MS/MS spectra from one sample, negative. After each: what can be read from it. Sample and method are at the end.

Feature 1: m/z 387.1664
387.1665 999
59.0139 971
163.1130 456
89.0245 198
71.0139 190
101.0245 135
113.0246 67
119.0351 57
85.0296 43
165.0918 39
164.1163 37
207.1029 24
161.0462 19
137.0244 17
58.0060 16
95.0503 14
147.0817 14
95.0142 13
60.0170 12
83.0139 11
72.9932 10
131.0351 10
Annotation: Likely formula C18H28O9 ([M-H]-, ion C18H27O9-). Collision energy 27.5.
Ranked candidates for C18H28O9 [M-H]-: 12:4+3O fatty acyl hexoside, O=C(O)CC1CCC(=O)C1CC=CCCOC1OC(CO)C(O)C(O)C1O (30%); CC=CC(CC1C(=O)CCC1CC(=O)O)OC1OC(CO)C(O)C(O)C1O (7%); beta-Glucopyranosyl-11-hydroxyjasmonic acid, CC(C=CCC1C(=O)CCC1CC(=O)O)OC1OC(CO)C(O)C(O)C1O (5%); O=C(O)CC1CCC(=O)C1CC=CCCOC1C(CO)OC(O)C(O)C1O (4%); CCC=CCC1C(=O)CC(OC2OC(CO)C(O)C(O)C2O)C1CC(=O)O (4%); not listed (50%)
Peaks: 59.0139 = C2H3O2-; 71.0139 = C3H3O2-; 85.0296 = C4H5O2-; 89.0245 = C3H5O3-; 101.0245 = C4H5O3-; 113.0246 = C5H5O3-; 119.0351 = C4H7O4-; 163.1130 = C11H15O-; 165.0918 = C10H13O2-; 387.1665 = C18H27O9- precursor

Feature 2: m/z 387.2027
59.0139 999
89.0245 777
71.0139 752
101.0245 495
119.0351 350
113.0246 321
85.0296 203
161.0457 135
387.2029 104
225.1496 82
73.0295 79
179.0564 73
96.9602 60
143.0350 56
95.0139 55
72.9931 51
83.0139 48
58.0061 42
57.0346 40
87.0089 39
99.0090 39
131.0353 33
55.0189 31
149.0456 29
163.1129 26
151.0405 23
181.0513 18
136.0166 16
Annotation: Level 3: related to the [M-H]- ion of 2-(6-hydroxy-2,6-dimethylocta-2,7-dienoxy)-6-(hydroxymethyl)oxane-3,4,5-triol, C=CC(C)(O)CCC=C(C)COC1OC(CO)C(O)C(O)C1O, with +C3H4O (+56.0262 Da). That gives C19H32O8 ([M-H]-). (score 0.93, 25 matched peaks). Collision energy 27.5.
Peaks: 55.0189 = C3H3O-; 57.0346 = C3H5O-; 59.0139 = C2H3O2-; 71.0139 = C3H3O2-; 72.9931 = C2HO3-; 73.0295 = C3H5O2-; 83.0139 = C4H3O2-; 85.0296 = C4H5O2-; 87.0089 = C3H3O3-; 89.0245 = C3H5O3-; 95.0139 = C5H3O2-; 99.0090 = C4H3O3-; 101.0245 = C4H5O3-; 113.0246 = C5H5O3-; 119.0351 = C4H7O4-; 131.0353 = C5H7O4-; 143.0350 = C6H7O4-; 151.0405 = C8H7O3-; 161.0457 = C6H9O5-; 181.0513 = C9H9O4-; 225.1496 = C13H21O3- loss of C6H10O5; 387.2029 = C19H31O8- precursor

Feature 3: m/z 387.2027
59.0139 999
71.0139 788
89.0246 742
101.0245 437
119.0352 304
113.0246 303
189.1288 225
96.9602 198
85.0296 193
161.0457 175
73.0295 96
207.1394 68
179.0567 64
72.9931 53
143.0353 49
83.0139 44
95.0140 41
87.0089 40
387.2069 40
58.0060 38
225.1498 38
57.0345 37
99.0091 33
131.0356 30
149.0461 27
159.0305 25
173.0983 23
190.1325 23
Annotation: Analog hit: 2-(6-hydroxy-2,6-dimethylocta-2,7-dienoxy)-6-(hydroxymethyl)oxane-3,4,5-triol | C=CC(C)(O)CCC=C(C)COC1OC(CO)C(O)C(O)C1O | [M-H]- | delta +56.0262 | +C3H4O. Formula C19H32O8, [M-H]-. The link is tentative. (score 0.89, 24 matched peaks). Collision energy 27.5.
Peaks: 57.0345 = C3H5O-; 59.0139 = C2H3O2-; 71.0139 = C3H3O2-; 72.9931 = C2HO3-; 73.0295 = C3H5O2-; 83.0139 = C4H3O2-; 85.0296 = C4H5O2-; 87.0089 = C3H3O3-; 89.0246 = C3H5O3-; 95.0140 = C5H3O2-; 99.0091 = C4H3O3-; 101.0245 = C4H5O3-; 113.0246 = C5H5O3-; 119.0352 = C4H7O4-; 131.0356 = C5H7O4-; 143.0353 = C6H7O4-; 159.0305 = C6H7O5-; 161.0457 = C6H9O5-; 207.1394 = C13H19O2- loss of C6H12O6; 225.1498 = C13H21O3- loss of C6H10O5; 387.2069 = C19H31O8- precursor

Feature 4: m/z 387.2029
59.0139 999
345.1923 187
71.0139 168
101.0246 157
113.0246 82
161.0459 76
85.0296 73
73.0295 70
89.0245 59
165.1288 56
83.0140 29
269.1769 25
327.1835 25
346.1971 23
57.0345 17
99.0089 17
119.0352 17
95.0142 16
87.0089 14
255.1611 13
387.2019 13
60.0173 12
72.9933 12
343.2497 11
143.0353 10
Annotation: Likely formula C19H32O8 ([M-H]-, ion C19H31O8-). Collision energy 27.5.
Peaks: 59.0139 = C2H3O2-; 71.0139 = C3H3O2-; 73.0295 = C3H5O2-; 85.0296 = C4H5O2-; 89.0245 = C3H5O3-; 101.0246 = C4H5O3-; 113.0246 = C5H5O3-; 161.0459 = C6H9O5-; 165.1288 = C11H17O-; 345.1923 = C17H29O7- loss of C2H2O; 387.2019 = C19H31O8- precursor

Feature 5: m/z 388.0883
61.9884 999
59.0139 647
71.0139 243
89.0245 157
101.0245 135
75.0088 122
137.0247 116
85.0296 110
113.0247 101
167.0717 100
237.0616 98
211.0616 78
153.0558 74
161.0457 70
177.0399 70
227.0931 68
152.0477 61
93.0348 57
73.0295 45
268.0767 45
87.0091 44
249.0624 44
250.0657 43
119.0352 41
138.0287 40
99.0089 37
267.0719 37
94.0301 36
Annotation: Level 4: C15H18NO11-. Collision energy 27.5.
Peaks: 59.0139 = C2H3O2-; 71.0139 = C3H3O2-; 73.0295 = C3H5O2-; 75.0088 = C2H3O3-; 85.0296 = C4H5O2-; 87.0091 = C3H3O3-; 89.0245 = C3H5O3-; 93.0348 = C6H5O-; 101.0245 = C4H5O3-; 113.0247 = C5H5O3-; 119.0352 = C4H7O4-; 137.0247 = C7H5O3-; 153.0558 = C8H9O3-; 161.0457 = C6H9O5-; 167.0717 = C9H11O3-; 177.0399 = C6H9O6-; 211.0616 = C10H11O5- loss of C5H7NO6; 227.0931 = C11H15O5- loss of C4H3NO6; 237.0616 = C8H13O8- loss of C7H5NO3; 249.0624 = C9H13O8- loss of C6H5NO3

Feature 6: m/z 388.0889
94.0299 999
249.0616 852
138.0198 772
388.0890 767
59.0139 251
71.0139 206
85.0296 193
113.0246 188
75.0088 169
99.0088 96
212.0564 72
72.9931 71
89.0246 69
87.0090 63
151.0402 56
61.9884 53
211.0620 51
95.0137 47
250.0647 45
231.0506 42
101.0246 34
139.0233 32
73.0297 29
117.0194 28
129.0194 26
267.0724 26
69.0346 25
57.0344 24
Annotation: The ion is C15H18NO11-. Class: Organooxygen compounds. Collision energy 27.5.
Peaks: 59.0139 = C2H3O2-; 71.0139 = C3H3O2-; 72.9931 = C2HO3-; 75.0088 = C2H3O3-; 85.0296 = C4H5O2-; 87.0090 = C3H3O3-; 89.0246 = C3H5O3-; 94.0299 = C5H4NO-; 95.0137 = C5H3O2-; 99.0088 = C4H3O3-; 113.0246 = C5H5O3-; 138.0198 = C6H4NO3-; 151.0402 = C8H7O3-; 211.0620 = C10H11O5- loss of C5H7NO6; 212.0564 = C9H10NO5- loss of C6H8O6; 231.0506 = C9H11O7- loss of C6H7NO4; 249.0616 = C9H13O8- loss of C6H5NO3; 388.0890 = C15H18NO11- precursor

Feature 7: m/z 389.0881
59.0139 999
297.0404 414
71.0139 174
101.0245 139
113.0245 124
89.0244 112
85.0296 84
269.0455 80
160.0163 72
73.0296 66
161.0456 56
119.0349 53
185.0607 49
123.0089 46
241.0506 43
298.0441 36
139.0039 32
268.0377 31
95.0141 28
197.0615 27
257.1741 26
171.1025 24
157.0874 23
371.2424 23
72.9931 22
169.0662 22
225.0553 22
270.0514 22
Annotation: Tentative composition C19H17O9-. Collision energy 27.5.
Peaks: 59.0139 = C2H3O2-; 71.0139 = C3H3O2-; 73.0296 = C3H5O2-; 85.0296 = C4H5O2-; 89.0244 = C3H5O3-; 101.0245 = C4H5O3-; 113.0245 = C5H5O3-; 119.0349 = C4H7O4-; 161.0456 = C6H9O5-; 185.0607 = C12H9O2-; 241.0506 = C14H9O4- loss of C5H8O5; 269.0455 = C15H9O5- loss of C4H8O4; 297.0404 = C16H9O6- loss of C3H8O3

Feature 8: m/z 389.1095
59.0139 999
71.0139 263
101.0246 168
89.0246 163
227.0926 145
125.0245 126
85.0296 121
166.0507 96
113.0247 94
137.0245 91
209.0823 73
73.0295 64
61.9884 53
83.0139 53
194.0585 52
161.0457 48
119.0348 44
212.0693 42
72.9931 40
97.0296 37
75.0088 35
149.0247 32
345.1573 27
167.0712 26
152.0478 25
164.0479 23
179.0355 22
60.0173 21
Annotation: Likely formula C16H22O11 ([M-H]-, ion C16H21O11-). Collision energy 27.5.
Ranked candidates for C16H22O11 [M-H]-: Beta-glucose pentaacetic acid, CC(=O)OCC1OC(OC(C)=O)C(OC(C)=O)C(OC(C)=O)C1OC(C)=O (10%); not listed (90%)
Peaks: 59.0139 = C2H3O2-; 71.0139 = C3H3O2-; 72.9931 = C2HO3-; 73.0295 = C3H5O2-; 83.0139 = C4H3O2-; 85.0296 = C4H5O2-; 89.0246 = C3H5O3-; 101.0246 = C4H5O3-; 113.0247 = C5H5O3-; 119.0348 = C4H7O4-; 125.0245 = C6H5O3-; 137.0245 = C7H5O3-; 161.0457 = C6H9O5-; 209.0823 = C11H13O4- loss of C5H8O7; 227.0926 = C11H15O5- loss of C5H6O6

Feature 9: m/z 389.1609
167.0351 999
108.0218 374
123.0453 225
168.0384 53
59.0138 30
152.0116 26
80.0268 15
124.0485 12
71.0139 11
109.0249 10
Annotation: Likely formula C21H26O7 ([M-H]-, ion C21H25O7-). Collision energy 27.5.
Peaks: 108.0218 = C6H4O2-•; 123.0453 = C7H7O2-; 167.0351 = C8H7O4-

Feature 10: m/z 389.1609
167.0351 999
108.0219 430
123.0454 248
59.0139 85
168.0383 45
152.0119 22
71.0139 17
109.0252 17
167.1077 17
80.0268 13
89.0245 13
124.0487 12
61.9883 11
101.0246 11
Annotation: Likely formula C21H26O7 ([M-H]-, ion C21H25O7-). Collision energy 27.5.
Peaks: 59.0139 = C2H3O2-; 108.0219 = C6H4O2-•; 123.0454 = C7H7O2-; 167.0351 = C8H7O4-

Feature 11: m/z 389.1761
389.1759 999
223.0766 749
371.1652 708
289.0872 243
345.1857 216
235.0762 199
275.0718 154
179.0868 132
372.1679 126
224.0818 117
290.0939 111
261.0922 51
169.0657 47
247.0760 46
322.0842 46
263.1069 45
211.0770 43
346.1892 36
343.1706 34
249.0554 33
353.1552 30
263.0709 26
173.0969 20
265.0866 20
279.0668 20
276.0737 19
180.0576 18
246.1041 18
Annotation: The ion is C25H25O4-. Collision energy 27.5.
Peaks: 169.0657 = C12H9O-; 179.0868 = C14H11-; 211.0770 = C14H11O2- loss of C11H14O2; 223.0766 = C15H11O2- loss of C10H14O2; 235.0762 = C16H11O2- loss of C9H14O2; 247.0760 = C17H11O2- loss of C8H14O2; 249.0554 = C16H9O3- loss of C9H16O; 261.0922 = C18H13O2- loss of C7H12O2; 275.0718 = C18H11O3- loss of C7H14O; 289.0872 = C19H13O3- loss of C6H12O; 343.1706 = C24H23O2- loss of CH2O2; 345.1857 = C24H25O2- loss of CO2; 353.1552 = C25H21O2- loss of 2 H2O; 371.1652 = C25H23O3- loss of H2O; 389.1759 = C25H25O4- precursor

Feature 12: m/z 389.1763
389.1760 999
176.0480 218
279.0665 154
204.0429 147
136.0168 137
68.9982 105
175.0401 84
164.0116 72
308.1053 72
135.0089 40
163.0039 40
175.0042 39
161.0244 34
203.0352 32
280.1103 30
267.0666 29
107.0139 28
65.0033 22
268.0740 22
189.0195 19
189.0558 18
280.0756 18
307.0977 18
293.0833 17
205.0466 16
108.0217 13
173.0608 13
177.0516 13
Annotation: Tentative composition C25H25O4-. Collision energy 27.5.
Peaks: 65.0033 = C4HO-; 68.9982 = C3HO2-; 136.0168 = C7H4O3-•; 161.0244 = C9H5O3-; 173.0608 = C11H9O2-; 175.0401 = C10H7O3-; 176.0480 = C10H8O3-•; 189.0558 = C11H9O3-; 203.0352 = C11H7O4- loss of C14H18; 204.0429 = C11H8O4-•; 267.0666 = C16H11O4- loss of C9H14; 268.0740 = C16H12O4-•; 279.0665 = C17H11O4- loss of C8H14; 280.1103 = C18H16O3-•; 293.0833 = C18H13O4- loss of C7H12; 307.0977 = C19H15O4- loss of C6H10; 308.1053 = C19H16O4-•; 389.1760 = C25H25O4- precursor

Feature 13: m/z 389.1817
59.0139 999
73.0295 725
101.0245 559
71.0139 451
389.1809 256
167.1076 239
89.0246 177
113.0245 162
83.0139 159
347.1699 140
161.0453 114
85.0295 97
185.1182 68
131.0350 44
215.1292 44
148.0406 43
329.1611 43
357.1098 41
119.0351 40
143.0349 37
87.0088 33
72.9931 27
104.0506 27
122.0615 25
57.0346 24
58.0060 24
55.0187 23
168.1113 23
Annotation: The ion is C18H29O9-. Collision energy 27.5.
Peaks: 59.0139 = C2H3O2-; 71.0139 = C3H3O2-; 73.0295 = C3H5O2-; 83.0139 = C4H3O2-; 85.0295 = C4H5O2-; 89.0246 = C3H5O3-; 101.0245 = C4H5O3-; 113.0245 = C5H5O3-; 119.0351 = C4H7O4-; 131.0350 = C5H7O4-; 161.0453 = C6H9O5-; 167.1076 = C10H15O2-; 185.1182 = C10H17O3-; 215.1292 = C11H19O4- loss of C7H10O5; 329.1611 = C16H25O7- loss of C2H4O2; 389.1809 = C18H29O9- precursor

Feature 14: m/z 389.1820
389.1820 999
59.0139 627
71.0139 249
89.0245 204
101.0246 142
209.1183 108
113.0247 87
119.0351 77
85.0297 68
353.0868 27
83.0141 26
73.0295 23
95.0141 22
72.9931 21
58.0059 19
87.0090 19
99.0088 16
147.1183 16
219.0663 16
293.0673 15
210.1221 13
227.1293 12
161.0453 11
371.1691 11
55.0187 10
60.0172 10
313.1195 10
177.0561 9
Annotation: Level 3: related to the [M-H]- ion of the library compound, CC1=C(COC2OC(CO)C(O)C(O)C2O)C(C(CO)C(=O)O)CC1, with +C2H4 (+28.0313 Da). That gives C18H30O9 ([M-H]-). The formula is firmer than the structure. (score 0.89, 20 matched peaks). Collision energy 27.5.
Peaks: 55.0187 = C3H3O-; 59.0139 = C2H3O2-; 71.0139 = C3H3O2-; 72.9931 = C2HO3-; 73.0295 = C3H5O2-; 83.0141 = C4H3O2-; 85.0297 = C4H5O2-; 87.0090 = C3H3O3-; 89.0245 = C3H5O3-; 95.0141 = C5H3O2-; 101.0246 = C4H5O3-; 113.0247 = C5H5O3-; 119.0351 = C4H7O4-; 147.1183 = C11H15-; 161.0453 = C6H9O5-; 209.1183 = C12H17O3- loss of C6H12O6; 389.1820 = C18H29O9- precursor

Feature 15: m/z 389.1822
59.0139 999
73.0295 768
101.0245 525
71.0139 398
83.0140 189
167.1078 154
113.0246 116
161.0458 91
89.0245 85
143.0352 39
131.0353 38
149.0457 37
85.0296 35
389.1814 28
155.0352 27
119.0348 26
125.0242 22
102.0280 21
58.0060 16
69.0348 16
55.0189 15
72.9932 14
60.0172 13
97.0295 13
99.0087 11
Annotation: The ion is C18H29O9-. Collision energy 27.5.
Peaks: 59.0139 = C2H3O2-; 71.0139 = C3H3O2-; 73.0295 = C3H5O2-; 83.0140 = C4H3O2-; 89.0245 = C3H5O3-; 101.0245 = C4H5O3-; 113.0246 = C5H5O3-; 161.0458 = C6H9O5-; 167.1078 = C10H15O2-; 389.1814 = C18H29O9- precursor

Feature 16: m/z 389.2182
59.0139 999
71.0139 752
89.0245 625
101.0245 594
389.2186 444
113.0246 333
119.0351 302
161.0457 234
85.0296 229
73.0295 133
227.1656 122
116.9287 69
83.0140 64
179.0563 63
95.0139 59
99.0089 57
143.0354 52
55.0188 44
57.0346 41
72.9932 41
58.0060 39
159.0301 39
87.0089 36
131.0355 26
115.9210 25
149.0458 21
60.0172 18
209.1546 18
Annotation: Likely formula C19H34O8 ([M-H]-, ion C19H33O8-). Class: Prenol lipids. Collision energy 27.5.
Peaks: 55.0188 = C3H3O-; 57.0346 = C3H5O-; 59.0139 = C2H3O2-; 71.0139 = C3H3O2-; 72.9932 = C2HO3-; 73.0295 = C3H5O2-; 83.0140 = C4H3O2-; 85.0296 = C4H5O2-; 89.0245 = C3H5O3-; 95.0139 = C5H3O2-; 99.0089 = C4H3O3-; 101.0245 = C4H5O3-; 113.0246 = C5H5O3-; 119.0351 = C4H7O4-; 143.0354 = C6H7O4-; 161.0457 = C6H9O5-; 179.0563 = C6H11O6-; 227.1656 = C13H23O3- loss of C6H10O5; 389.2186 = C19H33O8- precursor

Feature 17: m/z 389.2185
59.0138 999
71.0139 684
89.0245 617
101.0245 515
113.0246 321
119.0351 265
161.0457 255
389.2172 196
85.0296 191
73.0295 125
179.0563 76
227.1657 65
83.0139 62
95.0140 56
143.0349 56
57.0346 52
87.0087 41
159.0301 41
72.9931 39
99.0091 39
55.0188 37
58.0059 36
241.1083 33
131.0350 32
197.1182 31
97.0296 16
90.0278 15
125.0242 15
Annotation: Likely formula C19H34O8 ([M-H]-, ion C19H33O8-). Class: Prenol lipids. Collision energy 27.5.
Peaks: 57.0346 = C3H5O-; 59.0138 = C2H3O2-; 71.0139 = C3H3O2-; 73.0295 = C3H5O2-; 83.0139 = C4H3O2-; 85.0296 = C4H5O2-; 87.0087 = C3H3O3-; 89.0245 = C3H5O3-; 95.0140 = C5H3O2-; 101.0245 = C4H5O3-; 113.0246 = C5H5O3-; 119.0351 = C4H7O4-; 143.0349 = C6H7O4-; 159.0301 = C6H7O5-; 161.0457 = C6H9O5-; 179.0563 = C6H11O6-; 227.1657 = C13H23O3- loss of C6H10O5; 389.2172 = C19H33O8- precursor

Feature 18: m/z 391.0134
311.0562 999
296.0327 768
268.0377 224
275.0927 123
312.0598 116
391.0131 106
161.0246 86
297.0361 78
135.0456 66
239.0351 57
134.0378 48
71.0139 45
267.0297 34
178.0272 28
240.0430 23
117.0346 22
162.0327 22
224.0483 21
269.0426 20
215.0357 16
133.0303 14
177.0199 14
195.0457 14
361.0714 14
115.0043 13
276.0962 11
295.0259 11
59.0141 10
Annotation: Likely formula C17H12O9S ([M-H]-, ion C17H11O9S-). Collision energy 27.5.
Peaks: 71.0139 = C3H3O2-; 161.0246 = C9H5O3-; 268.0377 = C15H8O5-•; 311.0562 = C17H11O6- loss of SO3; 391.0131 = C17H11O9S- precursor

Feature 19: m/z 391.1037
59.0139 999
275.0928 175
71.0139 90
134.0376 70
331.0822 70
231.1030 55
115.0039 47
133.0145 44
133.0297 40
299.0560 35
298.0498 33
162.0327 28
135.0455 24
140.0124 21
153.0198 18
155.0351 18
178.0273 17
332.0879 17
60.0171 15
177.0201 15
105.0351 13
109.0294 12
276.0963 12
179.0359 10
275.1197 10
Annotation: Likely formula C19H20O9 ([M-H]-, ion C19H19O9-). Collision energy 27.5.
Peaks: 59.0139 = C2H3O2-; 71.0139 = C3H3O2-; 115.0039 = C4H3O4-; 133.0145 = C4H5O5-; 133.0297 = C8H5O2-; 231.1030 = C14H15O3- loss of C5H4O6; 275.0928 = C15H15O5- loss of C4H4O4; 331.0822 = C17H15O7- loss of C2H4O2

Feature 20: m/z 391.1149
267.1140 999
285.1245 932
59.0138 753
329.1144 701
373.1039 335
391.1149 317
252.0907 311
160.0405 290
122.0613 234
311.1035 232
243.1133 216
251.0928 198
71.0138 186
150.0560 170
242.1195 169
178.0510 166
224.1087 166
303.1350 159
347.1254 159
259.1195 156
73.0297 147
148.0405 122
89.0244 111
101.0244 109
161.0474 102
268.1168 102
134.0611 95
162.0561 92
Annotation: Likely formula C18H20N2O8 ([M-H]-, ion C18H19N2O8-). Collision energy 27.5.
Peaks: 59.0138 = C2H3O2-; 71.0138 = C3H3O2-; 73.0297 = C3H5O2-; 89.0244 = C3H5O3-; 101.0244 = C4H5O3-; 122.0613 = C7H8NO-; 134.0611 = C8H8NO-; 148.0405 = C8H6NO2-; 150.0560 = C8H8NO2-; 160.0405 = C9H6NO2-; 162.0561 = C9H8NO2-; 178.0510 = C9H8NO3-; 224.1087 = C15H14NO- loss of C3H5NO7; 242.1195 = C15H16NO2- loss of C3H3NO6; 243.1133 = C14H15N2O2- loss of C4H4O6; 251.0928 = C13H15O5- loss of C5H4N2O3; 252.0907 = C15H12N2O2-•; 267.1140 = C16H15N2O2- loss of C2H4O6; 285.1245 = C16H17N2O3- loss of C2H2O5; 303.1350 = C16H19N2O4- loss of C2O4; 311.1035 = C17H15N2O4- loss of CH4O4; 329.1144 = C17H17N2O5- loss of CH2O3; 347.1254 = C17H19N2O6- loss of CO2; 373.1039 = C18H17N2O7- loss of H2O; 391.1149 = C18H19N2O8- precursor

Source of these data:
Study organism: Amorpha fruticosa
Acquired on: Q Exactive
Project: Reference metabolome of Amorpha fruticosa, several tissues, redundant spectra removed
